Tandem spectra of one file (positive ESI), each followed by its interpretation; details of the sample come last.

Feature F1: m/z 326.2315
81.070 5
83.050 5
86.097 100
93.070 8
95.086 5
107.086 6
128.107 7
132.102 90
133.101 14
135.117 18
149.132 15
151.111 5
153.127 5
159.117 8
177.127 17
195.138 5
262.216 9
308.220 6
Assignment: C18H32NO4+; most likely C18H31NO4 as [M+H]+. No structure assigned. Class: Carboxylic acids and derivatives. RT 12.2 min.
Assigned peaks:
81.070: C6H9+
83.050: C5H7O+
86.097: C5H12N+
93.070: C7H9+
95.086: C7H11+
107.086: C8H11+
128.107: C7H14NO+
132.102: C6H14NO2+
133.101: C10H13+
135.117: C10H15+
149.132: C11H17+
151.111: C10H15O+
153.127: C10H17O+
159.117: C12H15+
177.127: C12H17O+
195.138: C12H19O2+
262.216: C17H28NO+ loss of CH2O2 + H2O
Chance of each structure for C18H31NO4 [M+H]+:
N-<9,10-dihydrojasmonoyl>-(S)-isoleucine, CCCCCC1C(=O)CCC1CC(=O)NC(C(=O)O)C(C)CC (0.21)
not listed (0.79)

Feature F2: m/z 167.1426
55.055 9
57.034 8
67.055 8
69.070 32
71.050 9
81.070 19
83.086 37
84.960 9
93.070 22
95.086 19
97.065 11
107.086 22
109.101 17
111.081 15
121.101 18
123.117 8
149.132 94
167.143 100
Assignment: Composition C11H19O+; not identified further. RT 12.1 min.
Assigned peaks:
55.055: C4H7+
57.034: C3H5O+
67.055: C5H7+
69.070: C5H9+ loss of C6H10O
71.050: C4H7O+ loss of C7H12
81.070: C6H9+ loss of C5H10O
83.086: C6H11+ loss of C5H8O
93.070: C7H9+ loss of C4H10O
95.086: C7H11+ loss of C4H8O
97.065: C6H9O+ loss of C5H10
107.086: C8H11+ loss of C3H8O
109.101: C8H13+ loss of C3H6O
111.081: C7H11O+ loss of C4H8
121.101: C9H13+ loss of C2H6O
123.117: C9H15+ loss of C2H4O
149.132: C11H17+ loss of H2O
167.143: C11H19O+ (precursor)

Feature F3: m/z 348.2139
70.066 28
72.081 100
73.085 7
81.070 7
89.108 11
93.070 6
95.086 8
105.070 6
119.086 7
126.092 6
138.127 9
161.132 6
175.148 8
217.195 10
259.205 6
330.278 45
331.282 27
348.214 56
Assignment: Composition C18H31NNaO4+; not identified further. Class: Carboxylic acids and derivatives. This ion alone may not settle the call. RT 12.2 min.
Assigned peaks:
70.066: C4H8N+
72.081: C4H10N+
81.070: C6H9+
93.070: C7H9+
95.086: C7H11+
105.070: C8H9+
119.086: C9H11+
126.092: C7H12NO+
138.127: C9H16N+
161.132: C12H17+
175.148: C13H19+
217.195: C16H25+
259.205: C18H27O+ loss of H4NNaO3
348.214: C18H31NNaO4+ (precursor)

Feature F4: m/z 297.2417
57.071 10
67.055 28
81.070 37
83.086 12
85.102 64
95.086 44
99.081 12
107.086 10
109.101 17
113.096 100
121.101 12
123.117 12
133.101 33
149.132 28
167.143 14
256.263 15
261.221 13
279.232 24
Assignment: C18H33O3+; most likely C18H32O3 as [M+H]+. No structure assigned. Class: Fatty Acyls. RT 12.0 min.
Assigned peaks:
57.071: C4H9+
67.055: C5H7+
81.070: C6H9+
83.086: C6H11+
85.102: C6H13+
95.086: C7H11+
99.081: C6H11O+
107.086: C8H11+
109.101: C8H13+
113.096: C7H13O+
121.101: C9H13+
123.117: C9H15+
133.101: C10H13+
149.132: C11H17+
167.143: C11H19O+
261.221: C18H29O+ loss of 2 H2O
279.232: C18H31O2+ loss of H2O

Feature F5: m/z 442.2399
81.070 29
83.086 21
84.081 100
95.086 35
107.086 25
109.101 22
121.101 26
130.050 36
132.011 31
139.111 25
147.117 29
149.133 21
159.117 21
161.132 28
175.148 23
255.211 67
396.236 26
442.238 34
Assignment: Ion formula probably C26H36NO3S+. RT 12.2 min.
Assigned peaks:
81.070: C6H9+
83.086: C6H11+
84.081: C5H10N+
95.086: C7H11+
107.086: C8H11+
109.101: C8H13+
121.101: C9H13+
130.050: C5H8NO3+
132.011: C4H6NO2S+
139.111: C9H15O+
147.117: C11H15+
149.133: C11H17+
159.117: C12H15+
161.132: C12H17+
175.148: C13H19+
255.211: C19H27+
396.236: C25H34NOS+ loss of CH2O2
442.238: C26H36NO3S+ (precursor)

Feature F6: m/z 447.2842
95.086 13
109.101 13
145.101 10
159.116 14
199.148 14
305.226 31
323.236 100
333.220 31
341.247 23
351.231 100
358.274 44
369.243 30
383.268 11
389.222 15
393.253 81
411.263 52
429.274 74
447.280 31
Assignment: C25H39N2O5+ fits the precursor and fragments; [M+H]+ of C25H38N2O5. Structure not assigned. RT 12.1 min.
Assigned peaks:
95.086: C7H11+
109.101: C8H13+
145.101: C11H13+
159.116: C12H15+
199.148: C15H19+
305.226: C23H29+
323.236: C23H31O+
333.220: C24H29O+
341.247: C23H33O2+
351.231: C24H31O2+ loss of CH8N2O3
358.274: C23H36NO2+ loss of C2H3NO3
369.243: C24H33O3+ loss of CH6N2O2
383.268: C21H37NO5+•
393.253: C25H33N2O2+ loss of 3 H2O
429.274: C25H37N2O4+ loss of H2O
447.280: C25H39N2O5+ (precursor)

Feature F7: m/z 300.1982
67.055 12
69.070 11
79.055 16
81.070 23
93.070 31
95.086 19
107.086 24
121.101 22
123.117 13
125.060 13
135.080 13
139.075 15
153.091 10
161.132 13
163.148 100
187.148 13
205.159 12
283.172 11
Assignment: Composition C16H30NO2S+; not identified further. RT 12.0 min.
Assigned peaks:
67.055: C5H7+
69.070: C5H9+
79.055: C6H7+
81.070: C6H9+
93.070: C7H9+
95.086: C7H11+
107.086: C8H11+
121.101: C9H13+
123.117: C9H15+
125.060: C7H9O2+
135.080: C9H11O+
139.075: C8H11O2+
153.091: C9H13O2+
161.132: C12H17+
163.148: C12H19+
187.148: C14H19+
205.159: C14H21O+ loss of C2H9NOS
283.172: C16H27O2S+ loss of NH3

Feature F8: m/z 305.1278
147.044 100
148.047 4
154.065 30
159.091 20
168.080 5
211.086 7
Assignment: C19H17N2O2+; most likely C19H16N2O2 as [M+H]+. No structure assigned. RT 12.1 min.
Assigned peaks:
147.044: C9H7O2+
154.065: C11H8N+
159.091: C10H11N2+
168.080: C12H10N+
211.086: C13H11N2O+ loss of C6H6O
Chance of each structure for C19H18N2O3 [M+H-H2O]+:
N-(p-Coumaroyl) serotonin, O=C(C=Cc1ccc(O)cc1)NCCc1c[nH]c2ccc(O)cc12 (0.12)
not listed (0.88)

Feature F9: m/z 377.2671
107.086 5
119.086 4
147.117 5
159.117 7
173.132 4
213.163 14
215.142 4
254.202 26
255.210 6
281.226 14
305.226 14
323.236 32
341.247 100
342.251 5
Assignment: Composition C23H37O4+; not identified further. Class: Steroids and steroid derivatives. RT 12.2 min.
Assigned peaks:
107.086: C8H11+
119.086: C9H11+
147.117: C11H15+
159.117: C12H15+
173.132: C13H17+
213.163: C16H21+
254.202: C19H26+•
255.210: C19H27+
281.226: C21H29+ loss of C2H8O4
305.226: C23H29+ loss of H8O4
323.236: C23H31O+ loss of 3 H2O
341.247: C23H33O2+ loss of 2 H2O

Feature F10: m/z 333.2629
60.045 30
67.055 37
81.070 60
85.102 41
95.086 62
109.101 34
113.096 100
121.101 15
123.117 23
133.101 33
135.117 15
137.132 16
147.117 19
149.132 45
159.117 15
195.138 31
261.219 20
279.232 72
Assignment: C18H37O5+; most likely C18H36O5 as [M+H]+. No structure assigned. Class: Fatty Acyls. RT 12.0 min.
Assigned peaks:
67.055: C5H7+
81.070: C6H9+
85.102: C6H13+
95.086: C7H11+
109.101: C8H13+
113.096: C7H13O+
121.101: C9H13+
123.117: C9H15+
133.101: C10H13+
135.117: C10H15+
137.132: C10H17+
147.117: C11H15+
149.132: C11H17+
159.117: C12H15+
279.232: C18H31O2+ loss of 3 H2O
Chance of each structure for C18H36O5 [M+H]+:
CCCCCC(O)C(O)CC(O)CCCCCCCCC(=O)O (in silico) (0.05)
9,10,13-trihydroxystearic acid, CCCCCC(O)CCC(O)C(O)CCCCCCCC(=O)O (0.04)
9,12,13-trihydroxyoctadecanoic acid, CCCCCC(O)C(O)CCC(O)CCCCCCCC(=O)O (in silico) (0.03)
not listed (0.88)

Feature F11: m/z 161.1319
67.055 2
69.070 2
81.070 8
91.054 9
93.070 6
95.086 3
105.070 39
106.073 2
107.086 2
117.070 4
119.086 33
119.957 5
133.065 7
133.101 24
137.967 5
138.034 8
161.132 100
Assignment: Composition C12H17+; not identified further. RT 12.3 min.
Assigned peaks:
67.055: C5H7+ loss of C7H10
69.070: C5H9+ loss of C7H8
81.070: C6H9+ loss of C6H8
91.054: C7H7+ loss of C5H10
93.070: C7H9+ loss of C5H8
95.086: C7H11+ loss of C5H6
105.070: C8H9+ loss of C4H8
107.086: C8H11+ loss of C4H6
117.070: C9H9+ loss of C3H8
119.086: C9H11+ loss of C3H6
133.101: C10H13+ loss of C2H4
161.132: C12H17+ (precursor)
Chance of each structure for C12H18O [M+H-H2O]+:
CC1(C)C2CC=C(C3(O)CC3)C1C2 (0.06)
2-ethenyl-6-ethylidenebicyclo[2.2.2]octan-2-ol, C=CC1(O)CC2CCC1C(=CC)C2 (0.06)
not listed (0.88)

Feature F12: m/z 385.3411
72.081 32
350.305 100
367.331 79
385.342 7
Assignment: C22H45N2O3+; most likely C22H44N2O3 as [M+H]+. No structure assigned. RT 12.0 min.
Assigned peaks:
72.081: C4H10N+
350.305: C22H40NO2+ loss of H2O + NH3
367.331: C22H43N2O2+ loss of H2O
385.342: C22H45N2O3+ (precursor)

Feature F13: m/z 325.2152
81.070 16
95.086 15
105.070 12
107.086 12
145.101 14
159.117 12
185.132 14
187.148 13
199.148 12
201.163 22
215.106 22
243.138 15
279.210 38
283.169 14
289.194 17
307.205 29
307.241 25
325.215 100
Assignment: Composition C22H29O2+; not identified further. RT 12.3 min.
Assigned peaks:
81.070: C6H9+
95.086: C7H11+
105.070: C8H9+
107.086: C8H11+
145.101: C11H13+
159.117: C12H15+
185.132: C14H17+
187.148: C14H19+
199.148: C15H19+
201.163: C15H21+
215.106: C14H15O2+
243.138: C16H19O2+ loss of C6H10
279.210: C21H27+ loss of CH2O2
283.169: C19H23O2+ loss of C3H6
289.194: C22H25+ loss of 2 H2O
307.205: C22H27O+ loss of H2O
325.215: C22H29O2+ (precursor)

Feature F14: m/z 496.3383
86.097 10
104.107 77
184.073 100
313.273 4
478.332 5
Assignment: [M+H]+ of LPC 16:0, C24H50NO7P (rule-based lipid annotation). RT 12.1 min.
Assigned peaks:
86.097: C5H12N+
104.107: C5H14NO+
184.073: C5H15NO4P+
313.273: C19H37O3+

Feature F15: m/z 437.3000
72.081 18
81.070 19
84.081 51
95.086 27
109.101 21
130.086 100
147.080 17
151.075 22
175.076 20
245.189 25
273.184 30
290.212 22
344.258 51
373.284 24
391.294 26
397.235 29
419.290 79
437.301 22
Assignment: C24H41N2O5+; most likely C24H40N2O5 as [M+H]+. No structure assigned. RT 12.0 min.
Assigned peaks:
72.081: C4H10N+
81.070: C6H9+
84.081: C5H10N+
95.086: C7H11+
109.101: C8H13+
130.086: C6H12NO2+
147.080: C10H11O+
151.075: C9H11O2+
175.076: C11H11O2+
273.184: C18H25O2+
290.212: C18H28NO2+
344.258: C22H34NO2+ loss of C2H7NO3
373.284: C23H37N2O2+ loss of CH2O2 + H2O
419.290: C24H39N2O4+ loss of H2O
437.301: C24H41N2O5+ (precursor)

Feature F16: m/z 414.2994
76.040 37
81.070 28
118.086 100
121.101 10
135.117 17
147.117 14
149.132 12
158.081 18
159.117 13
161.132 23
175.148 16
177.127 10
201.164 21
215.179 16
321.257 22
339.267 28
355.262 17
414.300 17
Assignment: Composition C26H40NO3+; not identified further. Class: Steroids and steroid derivatives. RT 12.0 min.
Assigned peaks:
76.040: C2H6NO2+
81.070: C6H9+
118.086: C5H12NO2+
121.101: C9H13+
135.117: C10H15+
147.117: C11H15+
149.132: C11H17+
158.081: C7H12NO3+
159.117: C12H15+
161.132: C12H17+
175.148: C13H19+
177.127: C12H17O+
201.164: C15H21+
215.179: C16H23+
321.257: C24H33+ loss of C2H7NO3
339.267: C24H35O+ loss of C2H5NO2
355.262: C24H35O2+ loss of C2H5NO
414.300: C26H40NO3+ (precursor)

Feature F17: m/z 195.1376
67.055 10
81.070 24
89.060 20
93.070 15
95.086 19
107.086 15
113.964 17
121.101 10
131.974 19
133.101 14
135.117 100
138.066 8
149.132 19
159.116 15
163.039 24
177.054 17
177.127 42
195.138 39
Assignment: Composition C12H19O2+; not identified further. RT 12.2 min.
Assigned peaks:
67.055: C5H7+
81.070: C6H9+
93.070: C7H9+
95.086: C7H11+
107.086: C8H11+ loss of C4H8O2
121.101: C9H13+ loss of C3H6O2
133.101: C10H13+ loss of C2H6O2
135.117: C10H15+ loss of C2H4O2
149.132: C11H17+ loss of CH2O2
159.116: C12H15+ loss of 2 H2O
177.127: C12H17O+ loss of H2O
195.138: C12H19O2+ (precursor)

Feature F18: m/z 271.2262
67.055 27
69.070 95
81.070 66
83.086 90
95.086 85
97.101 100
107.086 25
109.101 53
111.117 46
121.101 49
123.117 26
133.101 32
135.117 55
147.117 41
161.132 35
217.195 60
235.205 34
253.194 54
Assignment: Composition C16H31O3+; not identified further. Class: Fatty Acyls. RT 12.1 min.
Assigned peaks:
67.055: C5H7+
69.070: C5H9+
81.070: C6H9+
83.086: C6H11+
95.086: C7H11+
97.101: C7H13+
107.086: C8H11+
109.101: C8H13+
111.117: C8H15+
121.101: C9H13+
123.117: C9H15+
133.101: C10H13+
135.117: C10H15+
147.117: C11H15+
217.195: C16H25+ loss of 3 H2O
235.205: C16H27O+ loss of 2 H2O

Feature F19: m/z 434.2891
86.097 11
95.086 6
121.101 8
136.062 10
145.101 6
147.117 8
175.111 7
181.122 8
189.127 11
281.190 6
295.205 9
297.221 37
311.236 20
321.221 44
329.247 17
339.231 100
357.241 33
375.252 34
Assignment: Composition C25H40NO5+; not identified further. RT 12.1 min.
Assigned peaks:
95.086: C7H11+
121.101: C9H13+
145.101: C11H13+
147.117: C11H15+
175.111: C12H15O+
181.122: C11H17O2+
189.127: C13H17O+
297.221: C21H29O+
311.236: C22H31O+
321.221: C23H29O+
329.247: C22H33O2+
339.231: C23H31O2+ loss of C2H9NO3
357.241: C23H33O3+ loss of C2H7NO2
375.252: C23H35O4+ loss of C2H5NO

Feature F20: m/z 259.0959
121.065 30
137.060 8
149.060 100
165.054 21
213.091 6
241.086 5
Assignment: Composition C15H15O4+; not identified further. Class: Stilbenes. RT 12.1 min.
Assigned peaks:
121.065: C8H9O+
137.060: C8H9O2+
149.060: C9H9O2+
165.054: C9H9O3+ loss of C6H6O
213.091: C14H13O2+ loss of CH2O2
241.086: C15H13O3+ loss of H2O

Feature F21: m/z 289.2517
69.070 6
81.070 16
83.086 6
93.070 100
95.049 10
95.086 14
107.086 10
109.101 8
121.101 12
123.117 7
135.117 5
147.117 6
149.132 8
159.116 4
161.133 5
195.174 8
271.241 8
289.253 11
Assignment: Composition C20H33O+; not identified further. RT 12.3 min.
Assigned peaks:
69.070: C5H9+
81.070: C6H9+
83.086: C6H11+
93.070: C7H9+
95.049: C6H7O+
95.086: C7H11+
107.086: C8H11+
109.101: C8H13+
121.101: C9H13+
123.117: C9H15+
135.117: C10H15+
147.117: C11H15+
149.132: C11H17+
159.116: C12H15+
161.133: C12H17+
195.174: C13H23O+ loss of C7H10
271.241: C20H31+ loss of H2O
289.253: C20H33O+ (precursor)

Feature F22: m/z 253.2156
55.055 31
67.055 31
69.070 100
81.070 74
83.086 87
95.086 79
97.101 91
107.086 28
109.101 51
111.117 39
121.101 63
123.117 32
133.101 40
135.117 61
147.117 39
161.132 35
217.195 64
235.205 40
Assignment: Composition C16H29O2+; not identified further. Class: Fatty Acyls. RT 12.1 min.
Assigned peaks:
55.055: C4H7+
67.055: C5H7+
69.070: C5H9+
81.070: C6H9+
83.086: C6H11+
95.086: C7H11+
97.101: C7H13+
107.086: C8H11+
109.101: C8H13+
111.117: C8H15+
121.101: C9H13+
123.117: C9H15+
133.101: C10H13+
135.117: C10H15+
217.195: C16H25+ loss of 2 H2O
235.205: C16H27O+ loss of H2O

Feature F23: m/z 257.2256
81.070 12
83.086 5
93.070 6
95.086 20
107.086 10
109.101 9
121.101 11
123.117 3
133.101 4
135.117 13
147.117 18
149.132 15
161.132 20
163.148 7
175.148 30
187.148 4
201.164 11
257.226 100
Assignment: Composition C19H29+; not identified further. Class: Steroids and steroid derivatives. RT 12.3 min.
Assigned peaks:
81.070: C6H9+
83.086: C6H11+
93.070: C7H9+
95.086: C7H11+
107.086: C8H11+
109.101: C8H13+
121.101: C9H13+
123.117: C9H15+
133.101: C10H13+
135.117: C10H15+
147.117: C11H15+
149.132: C11H17+
161.132: C12H17+ loss of C7H12
163.148: C12H19+ loss of C7H10
175.148: C13H19+ loss of C6H10
187.148: C14H19+ loss of C5H10
201.164: C15H21+ loss of C4H8
257.226: C19H29+ (precursor)

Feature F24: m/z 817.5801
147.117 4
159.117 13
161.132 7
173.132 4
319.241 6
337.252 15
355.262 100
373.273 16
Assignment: Composition C48H81O10+; not identified further. Class: Steroids and steroid derivatives. RT 12.0 min.
Assigned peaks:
147.117: C11H15+
159.117: C12H15+
161.132: C12H17+
173.132: C13H17+
319.241: C24H31+
337.252: C24H33O+
355.262: C24H35O2+
373.273: C24H37O3+
Chance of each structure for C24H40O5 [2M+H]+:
Muricholic acid, CC(CCC(=O)O)C1CCC2C3C(O)C(O)C4CC(O)CCC4(C)C3CCC12C (0.30)
not listed (0.70)

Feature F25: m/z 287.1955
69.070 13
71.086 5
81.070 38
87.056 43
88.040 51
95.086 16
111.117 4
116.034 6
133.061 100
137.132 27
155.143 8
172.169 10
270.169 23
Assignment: C14H27N2O4+; most likely C14H26N2O4 as [M+H]+. No structure assigned. Class: Carboxylic acids and derivatives. RT 12.1 min.
Assigned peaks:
69.070: C5H9+
71.086: C5H11+
81.070: C6H9+
87.056: C3H7N2O+
88.040: C3H6NO2+
95.086: C7H11+
111.117: C8H15+
116.034: C4H6NO3+
133.061: C4H9N2O3+
137.132: C10H17+
155.143: C10H19O+
172.169: C10H22NO+
270.169: C14H24NO4+ loss of NH3
Chance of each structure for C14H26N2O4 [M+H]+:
Asn-C10:0, CCCCCCCCCC(=O)NC(CC(N)=O)C(=O)O (in silico) (0.11)
2-amino-4-(decanoylamino)-4-oxobutanoic acid, CCCCCCCCCC(=O)NC(=O)CC(N)C(=O)O (0.03)
not listed (0.86)

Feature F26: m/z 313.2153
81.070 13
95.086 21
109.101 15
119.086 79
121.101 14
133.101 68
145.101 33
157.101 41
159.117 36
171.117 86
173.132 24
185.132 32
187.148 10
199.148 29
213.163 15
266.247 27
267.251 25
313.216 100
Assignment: Ion formula probably C21H29O2+. RT 12.0 min.
Assigned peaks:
81.070: C6H9+
95.086: C7H11+
109.101: C8H13+
119.086: C9H11+
121.101: C9H13+
133.101: C10H13+
145.101: C11H13+
157.101: C12H13+
159.117: C12H15+
171.117: C13H15+
173.132: C13H17+
185.132: C14H17+
187.148: C14H19+
199.148: C15H19+
213.163: C16H21+
313.216: C21H29O2+ (precursor)

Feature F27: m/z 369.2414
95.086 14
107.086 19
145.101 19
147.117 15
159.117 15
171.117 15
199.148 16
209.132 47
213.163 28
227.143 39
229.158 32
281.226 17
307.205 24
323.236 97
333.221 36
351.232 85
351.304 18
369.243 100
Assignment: Composition C24H33O3+; not identified further. Class: Steroids and steroid derivatives. RT 12.0 min.
Assigned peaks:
95.086: C7H11+
107.086: C8H11+
145.101: C11H13+
147.117: C11H15+
159.117: C12H15+
171.117: C13H15+
199.148: C15H19+
209.132: C16H17+
213.163: C16H21+
227.143: C16H19O+
229.158: C16H21O+
281.226: C21H29+ loss of C3H4O3
307.205: C22H27O+ loss of C2H6O2
323.236: C23H31O+ loss of CH2O2
333.221: C24H29O+ loss of 2 H2O
351.232: C24H31O2+ loss of H2O
369.243: C24H33O3+ (precursor)

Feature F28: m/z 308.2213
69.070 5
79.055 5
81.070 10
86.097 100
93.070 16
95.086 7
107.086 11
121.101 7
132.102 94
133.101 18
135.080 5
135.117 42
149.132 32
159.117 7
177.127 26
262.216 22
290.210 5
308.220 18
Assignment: Level 3: related to FA 14:3 amide of leucine, with -C2H4 (-28.0313 Da). Likely C18H29NO3, observed as [M+H]+. Most simply C2H4 fewer (chain two carbons shorter), position undetermined. The formula is firmer than the structure. RT 12.2 min.
Assigned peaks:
69.070: C5H9+
79.055: C6H7+
81.070: C6H9+
86.097: C5H12N+
93.070: C7H9+
95.086: C7H11+
107.086: C8H11+
121.101: C9H13+
132.102: C6H14NO2+
133.101: C10H13+
135.080: C9H11O+
135.117: C10H15+
149.132: C11H17+
159.117: C12H15+
177.127: C12H17O+
262.216: C17H28NO+ loss of CH2O2
308.220: C18H30NO3+ (precursor)

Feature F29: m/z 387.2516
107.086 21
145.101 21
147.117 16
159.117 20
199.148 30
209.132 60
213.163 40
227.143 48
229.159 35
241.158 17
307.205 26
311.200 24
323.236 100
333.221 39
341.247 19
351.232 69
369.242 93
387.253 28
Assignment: Level 3: related to the [M+H-H2O]+ ion of Dehydrocholic acid, CC(CCC(=O)O)C1CCC2C3C(=O)CC4CC(=O)CCC4(C)C3CC(=O)C12C, with +H2 (+2.0157 Da). That gives C24H35O4+. The link is tentative. RT 12.0 min.
Assigned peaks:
107.086: C8H11+
145.101: C11H13+
147.117: C11H15+
159.117: C12H15+
199.148: C15H19+
209.132: C16H17+
213.163: C16H21+
227.143: C16H19O+
229.159: C16H21O+
307.205: C22H27O+ loss of C2H8O3
311.200: C21H27O2+ loss of C3H8O2
323.236: C23H31O+ loss of CH2O2 + H2O
333.221: C24H29O+ loss of 3 H2O
341.247: C23H33O2+ loss of CH2O2
351.232: C24H31O2+ loss of 2 H2O
369.242: C24H33O3+ loss of H2O
387.253: C24H35O4+ (precursor)

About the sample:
Species: Mus musculus
This injection: treatment: high-fat diet
Project: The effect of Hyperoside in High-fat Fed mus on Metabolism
